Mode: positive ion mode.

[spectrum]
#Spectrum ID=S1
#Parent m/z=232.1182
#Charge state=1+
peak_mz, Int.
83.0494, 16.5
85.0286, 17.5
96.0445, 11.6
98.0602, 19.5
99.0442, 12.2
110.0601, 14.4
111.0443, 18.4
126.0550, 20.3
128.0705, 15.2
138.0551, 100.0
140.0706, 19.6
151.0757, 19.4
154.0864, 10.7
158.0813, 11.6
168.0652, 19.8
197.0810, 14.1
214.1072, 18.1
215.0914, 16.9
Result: Composition C10H18NO5+; not identified further. Confidence 1.00. RT = 1.7 min.
Annotated peaks: 215.0914: C10H15O5+ (loss of NH3) | 214.1072: C10H16NO4+ (loss of H2O) | 197.0810: C10H13O4+ (loss of H2O + NH3) | 168.0652: C8H10NO3+ (loss of C2H8O2) | 158.0813: C7H12NO3+ (loss of C3H6O2) | 154.0864: C8H12NO2+ (loss of C2H6O3) | 151.0757: C9H11O2+ (loss of CH7NO3) | 140.0706: C7H10NO2+ (loss of C3H8O3) | 138.0551: C7H8NO2+ (loss of C3H10O3) | 128.0705: C6H10NO2+ (loss of C4H8O3) | 126.0550: C6H8NO2+ (loss of C4H10O3) | 111.0443: C6H7O2+ (loss of C4H11NO3) | 110.0601: C6H8NO+ (loss of C4H10O4) | 99.0442: C5H7O2+ (loss of C5H11NO3) | 98.0602: C5H8NO+ (loss of C5H10O4) | 96.0445: C5H6NO+ (loss of C5H12O4) | 85.0286: C4H5O2+ (loss of C6H13NO3) | 83.0494: C5H7O+ (loss of C5H11NO4)

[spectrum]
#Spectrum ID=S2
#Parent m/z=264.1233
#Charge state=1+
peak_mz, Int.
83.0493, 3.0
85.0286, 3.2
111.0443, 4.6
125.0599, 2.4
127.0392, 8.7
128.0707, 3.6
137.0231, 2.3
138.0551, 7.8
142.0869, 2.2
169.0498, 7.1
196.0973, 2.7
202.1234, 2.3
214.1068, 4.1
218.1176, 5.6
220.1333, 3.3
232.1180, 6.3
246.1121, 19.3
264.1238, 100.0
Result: Composition C14H18NO4+; not identified further. Confidence 0.99. RT = 1.7 min.
Annotated peaks: 264.1238: C14H18NO4+ (precursor) | 246.1121: C14H16NO3+ (loss of H2O) | 220.1333: C13H18NO2+ (loss of CO2) | 218.1176: C13H16NO2+ (loss of CH2O2) | 214.1068: C10H16NO4+ (loss of C4H2) | 202.1234: C13H16NO+ (loss of CH2O3) | 196.0973: C10H14NO3+ (loss of C4H4O) | 169.0498: C8H9O4+ (loss of C6H9N) | 142.0869: C7H12NO2+ (loss of C7H6O2) | 138.0551: C7H8NO2+ (loss of C7H10O2) | 137.0231: C7H5O3+ (loss of C7H13NO) | 128.0707: C6H10NO2+ (loss of C8H8O2) | 127.0392: C6H7O3+ (loss of C8H11NO) | 125.0599: C7H9O2+ (loss of C7H9NO2) | 111.0443: C6H7O2+ (loss of C8H11NO2) | 85.0286: C4H5O2+ (loss of C10H13NO2) | 83.0493: C5H7O+ (loss of C9H11NO3)

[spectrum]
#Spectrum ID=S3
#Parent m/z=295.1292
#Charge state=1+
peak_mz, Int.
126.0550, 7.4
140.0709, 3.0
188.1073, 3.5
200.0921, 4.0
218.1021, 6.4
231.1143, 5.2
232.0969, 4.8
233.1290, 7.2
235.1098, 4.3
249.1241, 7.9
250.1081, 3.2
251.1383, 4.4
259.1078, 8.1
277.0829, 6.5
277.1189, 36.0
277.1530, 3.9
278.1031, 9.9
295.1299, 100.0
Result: Composition C14H19N2O5+; not identified further. Confidence 1.00. RT = 1.7 min.
Annotated peaks: 295.1299: C14H19N2O5+ (precursor) | 278.1031: C14H16NO5+ (loss of NH3) | 277.1189: C14H17N2O4+ (loss of H2O) | 259.1078: C14H15N2O3+ (loss of 2 H2O) | 250.1081: C13H16NO4+ (loss of CH3NO) | 249.1241: C13H17N2O3+ (loss of CH2O2) | 233.1290: C13H17N2O2+ (loss of CH2O3) | 232.0969: C13H14NO3+ (loss of CH5NO2) | 218.1021: C9H16NO5+ (loss of C5H3N) | 200.0921: C9H14NO4+ (loss of C5H5NO) | 188.1073: C12H14NO+ (loss of C2H5NO4) | 140.0709: C7H10NO2+ (loss of C7H9NO3) | 126.0550: C6H8NO2+ (loss of C8H11NO3)

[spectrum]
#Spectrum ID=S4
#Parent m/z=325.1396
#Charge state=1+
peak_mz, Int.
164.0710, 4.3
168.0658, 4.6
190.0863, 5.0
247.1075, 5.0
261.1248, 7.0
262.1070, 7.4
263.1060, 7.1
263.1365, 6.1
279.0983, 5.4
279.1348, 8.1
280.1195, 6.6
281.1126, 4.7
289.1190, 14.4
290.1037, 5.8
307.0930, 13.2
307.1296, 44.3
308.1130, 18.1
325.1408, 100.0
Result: Ion C15H21N2O6+, likely [M+H]+ of C15H20N2O6; structure open. Confidence 0.75. RT = 1.7 min.
Annotated peaks: 325.1408: C15H21N2O6+ (precursor) | 308.1130: C15H18NO6+ (loss of NH3) | 307.1296: C15H19N2O5+ (loss of H2O) | 289.1190: C15H17N2O4+ (loss of 2 H2O) | 281.1126: C13H17N2O5+ (loss of C2H4O) | 279.1348: C14H19N2O4+ (loss of CH2O2) | 279.0983: C13H15N2O5+ (loss of C2H6O) | 262.1070: C14H16NO4+ (loss of CH5NO2) | 247.1075: C13H15N2O3+ (loss of C2H6O3) | 190.0863: C11H12NO2+ (loss of C4H9NO4) | 168.0658: C8H10NO3+ (loss of C7H11NO3) | 164.0710: C9H10NO2+ (loss of C6H11NO4)

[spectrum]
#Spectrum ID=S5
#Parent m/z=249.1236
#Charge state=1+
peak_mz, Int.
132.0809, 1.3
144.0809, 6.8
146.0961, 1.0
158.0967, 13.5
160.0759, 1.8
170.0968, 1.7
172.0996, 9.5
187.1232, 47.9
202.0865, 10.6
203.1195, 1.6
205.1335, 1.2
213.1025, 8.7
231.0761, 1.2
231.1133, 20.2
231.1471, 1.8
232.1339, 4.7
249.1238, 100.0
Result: Composition C13H17N2O3+; not identified further. Confidence 1.00. RT = 1.7 min.
Annotated peaks: 249.1238: C13H17N2O3+ (precursor) | 231.1133: C13H15N2O2+ (loss of H2O) | 213.1025: C13H13N2O+ (loss of 2 H2O) | 202.0865: C12H12NO2+ (loss of CH5NO) | 187.1232: C12H15N2+ (loss of CH2O3) | 172.0996: C11H12N2+• | 158.0967: C11H12N+ (loss of C2H5NO3) | 144.0809: C10H10N+ (loss of C3H7NO3)

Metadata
Source given for the study: Ocean Environmental Samples
Acquired on: Q Exactive
Method: Q Exactive
Project: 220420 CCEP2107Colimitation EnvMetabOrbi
Keywords: Ocean
